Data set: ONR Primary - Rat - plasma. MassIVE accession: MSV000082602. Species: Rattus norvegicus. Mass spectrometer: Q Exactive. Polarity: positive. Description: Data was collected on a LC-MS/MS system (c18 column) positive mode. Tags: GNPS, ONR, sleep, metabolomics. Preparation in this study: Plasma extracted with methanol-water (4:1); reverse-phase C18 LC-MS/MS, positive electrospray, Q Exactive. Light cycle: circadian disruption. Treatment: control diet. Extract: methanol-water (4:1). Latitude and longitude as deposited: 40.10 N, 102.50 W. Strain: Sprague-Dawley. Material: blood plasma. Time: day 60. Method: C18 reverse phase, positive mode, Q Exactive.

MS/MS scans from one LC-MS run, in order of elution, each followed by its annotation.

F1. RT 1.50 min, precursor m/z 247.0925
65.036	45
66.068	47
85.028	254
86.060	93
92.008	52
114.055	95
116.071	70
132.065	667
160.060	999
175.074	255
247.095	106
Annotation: Composition C9H15N2O6+; not identified further. Class: Carboxylic acids and derivatives.
Peak assignments: 85.028 = C4H5O2+ | 86.060 = C4H8NO+ | 114.055 = C5H8NO2+ | 116.071 = C5H10NO2+ | 132.065 = C5H10NO3+ | 160.060 = C6H10NO4+ (loss of C3H5NO2) | 247.095 = C9H15N2O6+ (precursor)
Candidates, with the chance of each: O=C(O)CN(CO)CCN(CC(=O)O)CC(=O)O as [M+H-H2O]+ 10% | C=[N+](CCN(CC(=O)O)CC(=O)O)CC(=O)O as [M]+ 7% | O=C(O)CN(CCN1COC(=O)C1)CC(=O)O as [M+H]+ (in silico) 3% | other 80%

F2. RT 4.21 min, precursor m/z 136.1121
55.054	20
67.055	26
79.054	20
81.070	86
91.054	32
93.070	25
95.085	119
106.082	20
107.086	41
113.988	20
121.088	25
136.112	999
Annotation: Composition C9H14N+; not identified further.
Peak assignments: 55.054 = C4H7+ (loss of C5H7N) | 67.055 = C5H7+ (loss of C4H7N) | 79.054 = C6H7+ (loss of C3H7N) | 81.070 = C6H9+ (loss of C3H5N) | 91.054 = C7H7+ (loss of C2H7N) | 93.070 = C7H9+ (loss of C2H5N) | 95.085 = C7H11+ (loss of C2H3N) | 107.086 = C8H11+ (loss of CH3N) | 121.088 = C8H11N+• | 136.112 = C9H14N+ (precursor)

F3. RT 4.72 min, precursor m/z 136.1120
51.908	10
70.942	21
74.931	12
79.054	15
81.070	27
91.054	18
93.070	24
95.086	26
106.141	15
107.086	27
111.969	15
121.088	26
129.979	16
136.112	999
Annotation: Composition C9H14N+; not identified further.
Peak assignments: 79.054 = C6H7+ (loss of C3H7N) | 81.070 = C6H9+ (loss of C3H5N) | 91.054 = C7H7+ (loss of C2H7N) | 93.070 = C7H9+ (loss of C2H5N) | 95.086 = C7H11+ (loss of C2H3N) | 107.086 = C8H11+ (loss of CH3N) | 121.088 = C8H11N+• | 136.112 = C9H14N+ (precursor)

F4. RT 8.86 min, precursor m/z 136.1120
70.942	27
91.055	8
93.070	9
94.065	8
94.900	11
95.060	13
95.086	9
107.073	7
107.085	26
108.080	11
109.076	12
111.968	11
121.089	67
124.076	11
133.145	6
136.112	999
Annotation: Composition C9H14N+; not identified further.
Peak assignments: 91.055 = C7H7+ (loss of C2H7N) | 93.070 = C7H9+ (loss of C2H5N) | 94.065 = C6H8N+ (loss of C3H6) | 95.086 = C7H11+ (loss of C2H3N) | 107.085 = C8H11+ (loss of CH3N) | 108.080 = C7H10N+ (loss of C2H4) | 121.089 = C8H11N+• | 136.112 = C9H14N+ (precursor)

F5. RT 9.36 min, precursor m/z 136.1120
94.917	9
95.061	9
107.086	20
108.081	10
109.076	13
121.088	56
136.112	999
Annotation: Composition C9H14N+; not identified further.
Peak assignments: 107.086 = C8H11+ (loss of CH3N) | 108.081 = C7H10N+ (loss of C2H4) | 121.088 = C8H11N+• | 136.112 = C9H14N+ (precursor)
